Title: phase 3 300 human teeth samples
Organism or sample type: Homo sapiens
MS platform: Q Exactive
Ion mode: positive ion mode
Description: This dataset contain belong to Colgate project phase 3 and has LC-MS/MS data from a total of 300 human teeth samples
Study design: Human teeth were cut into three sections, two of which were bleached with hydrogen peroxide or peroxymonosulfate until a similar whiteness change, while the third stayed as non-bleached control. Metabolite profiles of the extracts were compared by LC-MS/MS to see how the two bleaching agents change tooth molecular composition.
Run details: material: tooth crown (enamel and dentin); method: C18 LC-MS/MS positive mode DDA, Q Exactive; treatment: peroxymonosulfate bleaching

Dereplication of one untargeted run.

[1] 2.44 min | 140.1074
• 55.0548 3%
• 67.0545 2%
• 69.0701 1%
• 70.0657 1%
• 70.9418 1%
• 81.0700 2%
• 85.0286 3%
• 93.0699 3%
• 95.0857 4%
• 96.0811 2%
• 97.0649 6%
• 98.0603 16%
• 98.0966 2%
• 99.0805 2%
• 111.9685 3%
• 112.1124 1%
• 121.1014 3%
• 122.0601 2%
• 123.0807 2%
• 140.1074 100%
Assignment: Ion formula C8H14NO+; adduct and structure open. Estimated probability 0.98.
Annotated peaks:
  55.0548: C4H7+ loss of C4H7NO
  67.0545: C5H7+ loss of C3H7NO
  69.0701: C5H9+ loss of C3H5NO
  70.0657: C4H8N+ loss of C4H6O
  81.0700: C6H9+ loss of C2H5NO
  93.0699: C7H9+ loss of CH5NO
  95.0857: C7H11+ loss of CH3NO
  96.0811: C6H10N+ loss of C2H4O
  97.0649: C6H9O+ loss of C2H5N
  98.0603: C5H8NO+ loss of C3H6
  98.0966: C6H12N+ loss of C2H2O
  99.0805: C6H11O+ loss of C2H3N
  112.1124: C7H14N+ loss of CO
  140.1074: precursor

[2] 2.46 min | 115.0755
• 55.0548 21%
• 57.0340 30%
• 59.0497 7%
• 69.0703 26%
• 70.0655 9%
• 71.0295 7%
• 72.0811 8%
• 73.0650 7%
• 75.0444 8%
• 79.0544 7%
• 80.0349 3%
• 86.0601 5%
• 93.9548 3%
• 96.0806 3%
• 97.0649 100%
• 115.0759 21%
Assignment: Ion formula C6H11O2+; adduct and structure open. Estimated probability 1.00.
Annotated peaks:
  55.0548: C4H7+ loss of C2H4O2
  57.0340: C3H5O+ loss of C3H6O
  59.0497: C3H7O+ loss of C3H4O
  69.0703: C5H9+ loss of CH2O2
  73.0650: C4H9O+ loss of C2H2O
  75.0444: C3H7O2+ loss of C3H4
  79.0544: C6H7+ loss of 2 H2O
  97.0649: C6H9O+ loss of H2O
  115.0759: precursor

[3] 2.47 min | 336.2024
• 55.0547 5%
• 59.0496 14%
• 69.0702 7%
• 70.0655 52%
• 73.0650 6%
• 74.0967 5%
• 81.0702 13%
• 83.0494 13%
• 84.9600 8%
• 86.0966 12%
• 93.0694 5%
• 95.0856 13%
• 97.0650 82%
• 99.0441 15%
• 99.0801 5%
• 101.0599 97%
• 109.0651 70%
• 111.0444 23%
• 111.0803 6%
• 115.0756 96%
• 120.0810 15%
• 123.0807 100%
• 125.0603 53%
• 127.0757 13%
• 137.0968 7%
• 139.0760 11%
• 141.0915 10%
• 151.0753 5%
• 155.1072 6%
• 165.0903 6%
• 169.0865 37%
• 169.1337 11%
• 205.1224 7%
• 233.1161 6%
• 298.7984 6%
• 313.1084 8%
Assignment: Ion formula C15H30NO7+; adduct and structure open. Estimated probability 0.91.
Annotated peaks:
  55.0547: C4H7+
  59.0496: C3H7O+
  69.0702: C5H9+
  73.0650: C4H9O+
  81.0702: C6H9+
  83.0494: C5H7O+
  93.0694: C7H9+
  95.0856: C7H11+
  97.0650: C6H9O+
  99.0441: C5H7O2+
  99.0801: C6H11O+
  101.0599: C5H9O2+
  109.0651: C7H9O+
  111.0444: C6H7O2+
  111.0803: C7H11O+
  115.0756: C6H11O2+
  125.0603: C7H9O2+
  127.0757: C7H11O2+
  137.0968: C9H13O+ loss of C6H17NO6
  139.0760: C8H11O2+ loss of C7H19NO5
  141.0915: C8H13O2+ loss of C7H17NO5
  151.0753: C9H11O2+ loss of C6H19NO5
  155.1072: C9H15O2+ loss of C6H15NO5
  169.0865: C9H13O3+ loss of C6H17NO4
  205.1224: C13H17O2+ loss of C2H13NO5
